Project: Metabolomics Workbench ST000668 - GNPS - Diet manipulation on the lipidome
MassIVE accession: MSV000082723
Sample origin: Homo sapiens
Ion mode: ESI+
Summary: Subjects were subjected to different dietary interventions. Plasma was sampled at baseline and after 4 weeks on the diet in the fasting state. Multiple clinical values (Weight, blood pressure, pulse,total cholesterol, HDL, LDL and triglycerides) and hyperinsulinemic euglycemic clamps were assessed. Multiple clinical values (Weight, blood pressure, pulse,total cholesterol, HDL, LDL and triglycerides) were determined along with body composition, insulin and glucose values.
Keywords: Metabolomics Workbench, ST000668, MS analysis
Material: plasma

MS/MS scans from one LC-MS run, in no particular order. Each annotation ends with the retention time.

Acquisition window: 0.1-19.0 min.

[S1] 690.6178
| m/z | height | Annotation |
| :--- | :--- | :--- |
| 133.098 | 2 |  |
| 135.116 | 4 |  |
| 147.115 | 5 |  |
| 149.133 | 3 |  |
| 161.132 | 6 | C12H17+ |
| 175.147 | 2 |  |
| 203.176 | 2 |  |
| 215.176 | 2 |  |
| 243.210 | 2 |  |
| 257.223 | 3 |  |
| 287.271 | 2 |  |
| 368.171 | 2 |  |
| 369.350 | 100 | C27H45+ |
| 383.329 | 52 | C27H43O+ |
| 383.363 | 8 |  |
| 397.379 | 14 | C29H49+ |
| 673.485 | 2 |  |
| 690.616 | 22 | C47H80NO2+ (precursor) |
Interpretation: Lipid: CE 20:4 (C47H76O2, [M+NH4]+). Eluted at 11.3 min.

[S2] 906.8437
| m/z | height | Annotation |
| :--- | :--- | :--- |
| 371.357 | 1 |  |
| 492.401 | 1 |  |
| 577.514 | 5 | C37H69O4+ |
| 579.529 | 1 |  |
| 605.547 | 42 | C39H73O4+ |
| 607.562 | 22 | C39H75O4+ |
| 633.577 | 7 | C41H77O4+ |
| 906.842 | 100 | C57H112NO6+ (precursor) |
Interpretation: Level 3: TG 54:1 | C57H108O6 | [M+NH4]+. Eluted at 11.1 min.

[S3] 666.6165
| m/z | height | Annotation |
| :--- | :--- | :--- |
| 135.116 | 5 | C10H15+ |
| 147.116 | 8 | C11H15+ |
| 161.132 | 10 | C12H17+ |
| 175.147 | 6 | C13H19+ |
| 203.179 | 4 | C15H23+ |
| 215.178 | 4 | C16H23+ |
| 233.225 | 5 | C17H29+ |
| 243.210 | 8 | C18H27+ |
| 257.225 | 5 | C19H29+ |
| 259.241 | 5 | C19H31+ |
| 287.272 | 6 | C21H35+ |
| 368.176 | 4 |  |
| 369.349 | 100 | C27H45+ |
| 370.155 | 6 |  |
| 370.447 | 4 |  |
| 370.754 | 8 |  |
| 370.898 | 6 |  |
| 666.611 | 39 | C45H80NO2+ (precursor) |
Interpretation: cholesteryl ester; CE 18:2; C45H76O2; [M+NH4]+. Eluted at 10.8 min.

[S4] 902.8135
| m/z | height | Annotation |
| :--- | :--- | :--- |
| 263.235 | 3 |  |
| 265.251 | 3 |  |
| 339.288 | 3 |  |
| 575.499 | 5 | C37H67O4+ |
| 577.515 | 8 | C37H69O4+ |
| 601.514 | 72 | C39H69O4+ |
| 603.528 | 100 |  |
| 605.135 | 3 |  |
| 605.544 | 64 |  |
| 629.546 | 15 | C41H73O4+ |
| 867.772 | 3 |  |
| 885.784 | 20 | C57H105O6+ (loss of NH3) |
| 899.916 | 4 |  |
| 902.807 | 98 | C57H108NO6+ (precursor) |
Interpretation: Level 3: TG 54:3 | C57H104O6 | [M+NH4]+. Eluted at 10.7 min.

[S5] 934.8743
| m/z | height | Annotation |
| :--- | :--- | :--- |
| 184.071 | 2 |  |
| 478.386 | 6 | C29H52NO4+ |
| 549.484 | 3 | C35H65O4+ |
| 551.498 | 3 | C35H67O4+ |
| 577.515 | 17 | C37H69O4+ |
| 579.533 | 4 | C37H71O4+ |
| 605.549 | 8 | C39H73O4+ |
| 607.563 | 29 | C39H75O4+ |
| 633.578 | 10 | C41H77O4+ |
| 635.594 | 31 | C41H79O4+ |
| 661.608 | 19 | C43H81O4+ |
| 663.622 | 4 |  |
| 689.642 | 1 |  |
| 782.562 | 28 |  |
| 784.580 | 40 |  |
| 908.770 | 9 |  |
| 908.858 | 50 | C57H114NO6+ (loss of C2H2) |
| 934.874 | 100 | C59H116NO6+ (precursor) |
Interpretation: Ion formula C59H116NO6+; adduct and structure open. Likely class: Glycerolipids. Eluted at 11.4 min.

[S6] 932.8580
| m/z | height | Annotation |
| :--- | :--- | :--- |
| 575.500 | 6 | C37H67O4+ |
| 577.515 | 3 | C37H69O4+ |
| 579.531 | 7 | C37H71O4+ |
| 593.547 | 1 | C38H73O4+ |
| 603.531 | 9 | C39H71O4+ |
| 605.546 | 5 | C39H73O4+ |
| 607.560 | 4 | C39H75O4+ |
| 631.562 | 8 | C41H75O4+ |
| 633.579 | 18 | C41H77O4+ |
| 635.593 | 8 | C41H79O4+ |
| 659.593 | 9 | C43H79O4+ |
| 661.608 | 1 | C43H81O4+ |
| 871.768 | 1 |  |
| 880.737 | 1 |  |
| 880.826 | 12 | C55H110NO6+ (loss of C4H4) |
| 915.833 | 1 | C59H111O6+ (loss of NH3) |
| 929.873 | 1 |  |
| 932.859 | 100 | C59H114NO6+ (precursor) |
Interpretation: Ion formula C59H114NO6+; adduct and structure open. Eluted at 11.2 min.

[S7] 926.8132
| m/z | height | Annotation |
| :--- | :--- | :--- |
| 203.178 | 3 | C15H23+ |
| 269.225 | 3 | C20H29+ |
| 287.236 | 6 | C20H31O+ |
| 339.288 | 3 | C21H39O3+ |
| 341.303 | 3 | C21H41O3+ |
| 577.515 | 6 | C37H69O4+ |
| 603.530 | 7 | C39H71O4+ |
| 605.545 | 51 | C39H73O4+ |
| 625.515 | 18 | C41H69O4+ |
| 627.530 | 22 | C41H71O4+ |
| 629.543 | 2 |  |
| 653.544 | 4 | C43H73O4+ |
| 909.783 | 15 | C59H105O6+ (loss of NH3) |
| 920.853 | 5 |  |
| 923.836 | 2 |  |
| 926.806 | 100 | C59H108NO6+ (precursor) |
Interpretation: [M+NH4]+ of TG 56:5, C59H104O6 (rule-based lipid annotation). Eluted at 10.6 min.

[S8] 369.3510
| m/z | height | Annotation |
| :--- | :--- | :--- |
| 81.071 | 3 |  |
| 95.086 | 3 |  |
| 119.085 | 3 | C9H11+ |
| 133.101 | 4 | C10H13+ |
| 135.117 | 7 | C10H15+ |
| 147.117 | 13 | C11H15+ |
| 149.132 | 5 | C11H17+ |
| 161.132 | 14 | C12H17+ |
| 175.148 | 6 | C13H19+ |
| 189.163 | 3 | C14H21+ |
| 203.179 | 3 | C15H23+ |
| 215.179 | 4 | C16H23+ |
| 233.226 | 3 | C17H29+ |
| 243.210 | 4 | C18H27+ |
| 257.225 | 3 | C19H29+ |
| 259.241 | 4 | C19H31+ |
| 287.272 | 3 | C21H35+ (loss of C6H10) |
| 369.350 | 100 | C27H45+ (precursor) |
Interpretation: Ion formula C27H45+; adduct and structure open. Eluted at 11.0 min.

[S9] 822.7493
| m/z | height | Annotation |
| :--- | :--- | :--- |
| 521.451 | 3 |  |
| 523.467 | 68 | C33H63O4+ |
| 549.483 | 80 | C35H65O4+ |
| 551.500 | 20 | C35H67O4+ |
| 577.514 | 53 | C37H69O4+ |
| 605.543 | 2 |  |
| 805.719 | 2 |  |
| 822.745 | 100 | C51H100NO6+ (precursor) |
Interpretation: triacylglycerol; TG 48:1; C51H96O6; [M+NH4]+. Eluted at 10.4 min.

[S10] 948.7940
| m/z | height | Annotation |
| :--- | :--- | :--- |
| 311.236 | 1 | C22H31O+ |
| 341.303 | 1 | C21H41O3+ |
| 587.500 | 1 | C38H67O4+ |
| 589.512 | 2 |  |
| 599.497 | 1 |  |
| 601.514 | 4 | C39H69O4+ |
| 603.531 | 18 | C39H71O4+ |
| 625.514 | 1 | C41H69O4+ |
| 627.530 | 6 | C41H71O4+ |
| 647.497 | 2 |  |
| 649.513 | 6 | C43H69O4+ |
| 651.529 | 2 | C43H71O4+ |
| 869.752 | 1 | C56H101O6+ (loss of C5H5N) |
| 886.777 | 11 |  |
| 892.740 | 2 | C57H98NO6+ (loss of C4H8) |
| 892.822 | 6 |  |
| 931.765 | 4 |  |
| 948.795 | 100 | C61H106NO6+ (precursor) |
Interpretation: Ion formula C61H106NO6+; adduct and structure open. Eluted at 10.4 min.

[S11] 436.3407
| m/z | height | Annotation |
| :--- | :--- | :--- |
| 71.088 | 5 |  |
| 88.116 | 2 |  |
| 102.126 | 3 |  |
| 149.023 | 100 | C8H5O3+ |
| 167.033 | 12 | C8H7O4+ |
| 191.069 | 5 | C11H11O3+ |
| 209.080 | 3 |  |
| 279.158 | 7 | C16H23O4+ |
| 350.068 | 2 |  |
| 391.282 | 43 | C24H39O4+ (loss of C2H7N) |
| 419.306 | 4 |  |
| 419.337 | 4 |  |
| 436.339 | 54 | C26H46NO4+ (precursor) |
Interpretation: C26H46NO4+; most likely C26H42O4 as [M+NH4]+. No structure assigned. Eluted at 11.7 min.

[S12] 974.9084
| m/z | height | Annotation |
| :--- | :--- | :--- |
| 88.113 | 6 |  |
| 601.514 | 12 |  |
| 603.530 | 16 | C39H71O4+ |
| 605.547 | 6 | C39H73O4+ |
| 607.561 | 2 |  |
| 629.547 | 12 |  |
| 631.561 | 36 | C41H75O4+ |
| 633.577 | 15 | C41H77O4+ |
| 657.576 | 4 |  |
| 913.814 | 4 |  |
| 930.841 | 100 | C59H112NO6+ (loss of C3H8) |
| 974.903 | 39 | C62H120NO6+ (precursor) |
Interpretation: Ion formula C62H120NO6+; adduct and structure open. Likely class: Glycerolipids. Eluted at 10.9 min.

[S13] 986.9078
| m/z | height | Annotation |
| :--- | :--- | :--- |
| 149.022 | 15 | C8H5O3+ |
| 167.033 | 2 | C8H7O4+ |
| 191.070 | 1 | C11H11O3+ |
| 209.079 | 1 |  |
| 279.157 | 2 | C16H23O4+ |
| 391.282 | 7 | C24H39O4+ |
| 575.499 | 1 | C37H67O4+ |
| 601.514 | 18 | C39H69O4+ |
| 603.530 | 3 | C39H71O4+ |
| 629.543 | 1 |  |
| 663.629 | 1 |  |
| 685.607 | 2 | C45H81O4+ |
| 687.623 | 20 | C45H83O4+ |
| 689.637 | 19 | C45H85O4+ |
| 691.650 | 1 |  |
| 713.641 | 2 | C47H85O4+ |
| 969.878 | 3 | C63H117O6+ (loss of NH3) |
| 986.903 | 100 | C63H120NO6+ (precursor) |
Interpretation: Level 3: TG 60:3 | C63H116O6 | [M+NH4]+. Eluted at 11.5 min.

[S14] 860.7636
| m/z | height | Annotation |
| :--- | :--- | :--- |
| 339.288 | 1 |  |
| 523.469 | 6 | C33H63O4+ |
| 551.500 | 3 | C35H67O4+ |
| 561.484 | 19 | C36H65O4+ |
| 563.500 | 24 | C36H67O4+ |
| 565.515 | 2 | C36H69O4+ |
| 573.485 | 3 | C37H65O4+ |
| 575.500 | 10 | C37H67O4+ |
| 577.514 | 1 | C37H69O4+ |
| 587.500 | 11 | C38H67O4+ |
| 589.515 | 3 | C38H69O4+ |
| 601.516 | 16 | C39H69O4+ |
| 603.531 | 5 | C39H71O4+ |
| 796.734 | 7 | C49H98NO6+ (loss of C5H4) |
| 842.826 | 1 |  |
| 843.737 | 4 | C54H99O6+ (loss of NH3) |
| 858.001 | 1 |  |
| 860.763 | 100 | C54H102NO6+ (precursor) |
Interpretation: Ion formula C54H102NO6+; adduct and structure open. Eluted at 10.4 min.

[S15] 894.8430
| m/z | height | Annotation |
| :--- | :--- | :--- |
| 579.532 | 28 | C37H71O4+ |
| 607.563 | 61 | C39H75O4+ |
| 894.844 | 100 | C56H112NO6+ (precursor) |
Interpretation: Level 3: TG 53:0 | C56H108O6 | [M+NH4]+. Eluted at 11.2 min.

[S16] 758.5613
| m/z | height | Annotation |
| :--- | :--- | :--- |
| 149.022 | 8 | C8H5O3+ |
| 167.032 | 3 |  |
| 184.072 | 38 | C5H15NO4P+ |
| 191.067 | 2 |  |
| 209.081 | 2 | C11H13O4+ |
| 279.159 | 3 | C16H23O4+ |
| 363.171 | 1 |  |
| 391.281 | 11 | C24H39O4+ |
| 475.290 | 1 |  |
| 492.399 | 10 |  |
| 758.562 | 100 | C42H81NO8P+ (precursor) |
Interpretation: Lipid PC 34:2 (C42H80NO8P, [M+H]+); chains and positions are not fixed. Eluted at 10.9 min.

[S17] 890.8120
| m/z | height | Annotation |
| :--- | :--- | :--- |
| 551.499 | 27 | C35H67O4+ |
| 561.517 | 1 |  |
| 563.533 | 4 |  |
| 565.511 | 2 |  |
| 577.513 | 6 |  |
| 579.530 | 54 | C37H71O4+ |
| 587.534 | 4 | C39H71O3+ |
| 589.517 | 5 | C38H69O4+ |
| 591.531 | 37 | C38H71O4+ |
| 593.544 | 3 |  |
| 603.531 | 19 | C39H71O4+ |
| 605.544 | 2 |  |
| 617.544 | 7 | C40H73O4+ |
| 671.573 | 2 |  |
| 852.796 | 51 | C53H106NO6+ (loss of C3H2) |
| 860.792 | 5 |  |
| 890.811 | 100 | C56H108NO6+ (precursor) |
Interpretation: Ion formula C56H108NO6+; adduct and structure open. Eluted at 10.8 min.

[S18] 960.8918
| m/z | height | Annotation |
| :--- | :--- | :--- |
| 184.072 | 4 |  |
| 369.351 | 1 |  |
| 575.501 | 10 | C37H67O4+ |
| 577.516 | 2 | C37H69O4+ |
| 603.532 | 10 | C39H71O4+ |
| 605.546 | 1 |  |
| 659.595 | 5 | C43H79O4+ |
| 661.609 | 14 | C43H81O4+ |
| 663.625 | 13 | C43H83O4+ |
| 687.624 | 13 | C45H83O4+ |
| 689.640 | 1 |  |
| 758.567 | 20 |  |
| 760.581 | 33 |  |
| 943.867 | 1 |  |
| 957.816 | 1 |  |
| 960.892 | 100 | C61H118NO6+ (precursor) |
Interpretation: [M+NH4]+ of TG 58:2, C61H114O6 (rule-based lipid annotation). Eluted at 11.4 min.

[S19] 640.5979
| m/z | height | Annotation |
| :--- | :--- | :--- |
| 133.100 | 4 |  |
| 135.115 | 5 |  |
| 147.116 | 14 | C11H15+ |
| 148.118 | 3 |  |
| 149.131 | 4 |  |
| 161.131 | 12 | C12H17+ |
| 175.145 | 7 |  |
| 203.175 | 3 |  |
| 215.176 | 3 |  |
| 229.194 | 3 |  |
| 233.224 | 3 |  |
| 243.209 | 4 | C18H27+ |
| 259.244 | 4 |  |
| 261.253 | 4 |  |
| 273.252 | 3 |  |
| 369.349 | 100 | C27H45+ |
| 371.356 | 41 |  |
| 386.375 | 7 | C27H48N+ |
Interpretation: Lipid: CE 16:1 (C43H74O2, [M+NH4]+). Eluted at 10.8 min.

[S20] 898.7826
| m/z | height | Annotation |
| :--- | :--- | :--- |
| 261.220 | 8 | C18H29O+ |
| 263.236 | 7 | C18H31O+ |
| 265.251 | 4 | C18H33O+ |
| 337.272 | 6 | C21H37O3+ |
| 339.288 | 9 | C21H39O3+ |
| 549.484 | 4 | C35H65O4+ |
| 575.499 | 35 | C37H67O4+ |
| 577.514 | 23 | C37H69O4+ |
| 597.484 | 22 | C39H65O4+ |
| 599.497 | 96 |  |
| 601.512 | 84 |  |
| 603.527 | 56 |  |
| 625.513 | 40 | C41H69O4+ |
| 627.530 | 7 | C41H71O4+ |
| 863.742 | 18 | C57H99O5+ (loss of H2O + NH3) |
| 881.750 | 100 |  |
| 895.902 | 9 |  |
| 898.775 | 96 | C57H104NO6+ (precursor) |
Interpretation: The ion is best explained as C57H104NO6+. Eluted at 10.3 min.
